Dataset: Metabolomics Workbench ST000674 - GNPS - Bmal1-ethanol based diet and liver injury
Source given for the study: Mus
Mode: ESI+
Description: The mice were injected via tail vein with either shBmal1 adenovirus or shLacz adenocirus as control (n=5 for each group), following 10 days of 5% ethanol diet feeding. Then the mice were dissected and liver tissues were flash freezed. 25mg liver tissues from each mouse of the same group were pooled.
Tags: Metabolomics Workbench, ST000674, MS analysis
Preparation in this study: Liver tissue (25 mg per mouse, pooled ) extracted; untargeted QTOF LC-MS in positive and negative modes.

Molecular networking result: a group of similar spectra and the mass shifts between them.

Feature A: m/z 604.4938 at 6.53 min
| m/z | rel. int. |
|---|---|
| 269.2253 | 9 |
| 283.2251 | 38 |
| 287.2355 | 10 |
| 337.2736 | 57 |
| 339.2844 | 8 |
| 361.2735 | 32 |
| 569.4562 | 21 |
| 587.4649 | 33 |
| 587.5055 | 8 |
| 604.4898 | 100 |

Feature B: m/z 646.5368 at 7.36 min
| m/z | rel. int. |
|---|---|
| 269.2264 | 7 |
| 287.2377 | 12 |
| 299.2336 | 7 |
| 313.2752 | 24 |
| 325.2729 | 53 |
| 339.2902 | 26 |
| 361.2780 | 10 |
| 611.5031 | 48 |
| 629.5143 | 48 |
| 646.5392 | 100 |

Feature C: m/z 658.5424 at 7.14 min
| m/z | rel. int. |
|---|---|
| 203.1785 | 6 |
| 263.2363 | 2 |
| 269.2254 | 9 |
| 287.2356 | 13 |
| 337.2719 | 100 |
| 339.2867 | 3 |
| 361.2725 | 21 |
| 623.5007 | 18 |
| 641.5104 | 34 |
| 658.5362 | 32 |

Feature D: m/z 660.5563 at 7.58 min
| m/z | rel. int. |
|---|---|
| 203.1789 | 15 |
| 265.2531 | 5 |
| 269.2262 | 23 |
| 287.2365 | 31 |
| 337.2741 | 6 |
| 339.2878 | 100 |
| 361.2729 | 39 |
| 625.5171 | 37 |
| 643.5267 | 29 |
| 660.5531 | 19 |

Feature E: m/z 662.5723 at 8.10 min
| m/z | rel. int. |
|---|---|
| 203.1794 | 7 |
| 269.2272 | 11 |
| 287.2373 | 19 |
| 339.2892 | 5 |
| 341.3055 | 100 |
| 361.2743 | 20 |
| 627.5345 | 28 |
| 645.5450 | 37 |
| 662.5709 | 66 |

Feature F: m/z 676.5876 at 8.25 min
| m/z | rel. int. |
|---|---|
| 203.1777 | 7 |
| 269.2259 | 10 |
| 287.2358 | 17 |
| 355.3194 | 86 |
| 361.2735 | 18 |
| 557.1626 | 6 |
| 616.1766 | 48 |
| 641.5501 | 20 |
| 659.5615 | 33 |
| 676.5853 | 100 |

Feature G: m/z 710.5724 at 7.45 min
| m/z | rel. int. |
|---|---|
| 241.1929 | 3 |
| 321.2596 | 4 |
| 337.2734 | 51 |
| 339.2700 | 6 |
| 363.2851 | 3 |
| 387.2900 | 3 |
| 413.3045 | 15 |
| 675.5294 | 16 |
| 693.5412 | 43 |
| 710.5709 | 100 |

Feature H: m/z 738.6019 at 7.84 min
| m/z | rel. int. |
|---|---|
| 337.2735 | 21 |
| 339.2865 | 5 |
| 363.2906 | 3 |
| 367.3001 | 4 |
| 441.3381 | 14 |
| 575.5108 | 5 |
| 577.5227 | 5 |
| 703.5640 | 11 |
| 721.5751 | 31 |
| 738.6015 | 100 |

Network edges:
F vs E: delta m/z 14.0154, +CH2
E vs C: delta m/z 4.0299, +H4
E vs D: delta m/z 2.0159, +H2
E vs B: delta m/z 16.0355, +CH4
G vs C: delta m/z 52.0300, +C4H4
C vs A: delta m/z 54.0486, +C4H6
H vs C: delta m/z 80.0595, +C6H8

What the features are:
F: Peaks explained: 659.5615 C42H75O5+, 641.5501 C42H73O4+, 361.2735 C23H37O3+, 355.3194 C22H43O3+. [M+NH4]+ of DG 19:0_20:4, C42H74O5 (rule-based lipid annotation).
E: Fragment formulas: 645.5450 C41H73O5+, 341.3055 C21H41O3+. Fragments are those of a diacylglycerol. Mass fits DG 18:0_20:4, C41H72O5, as [M+NH4]+.
C: Fragments are those of a diacylglycerol. Mass fits DG 18:2_20:4, C41H68O5, as [M+NH4]+.
D: Fragments: 361.2729 C23H37O3+, 339.2878 C21H39O3+. Fragments are those of a diacylglycerol. Mass fits DG 18:1_20:4, C41H70O5, as [M+NH4]+.
B: Best ion formula, uncertain: C40H72NO5+.
G: [M+NH4]+ of DG 18:2_24:6, C45H72O5 (rule-based lipid annotation).
A: Fragment formulas: 587.4649 C37H63O5+, 361.2735 C23H37O3+, 337.2736 C21H37O3+. [M+NH4]+ of DG 34:5, C37H62O5 (rule-based lipid annotation).
H: DG 18:2_26:6, C47H76O5, [M+NH4]+; diacylglycerol by its class-specific fragments. Double-bond positions are not determined.
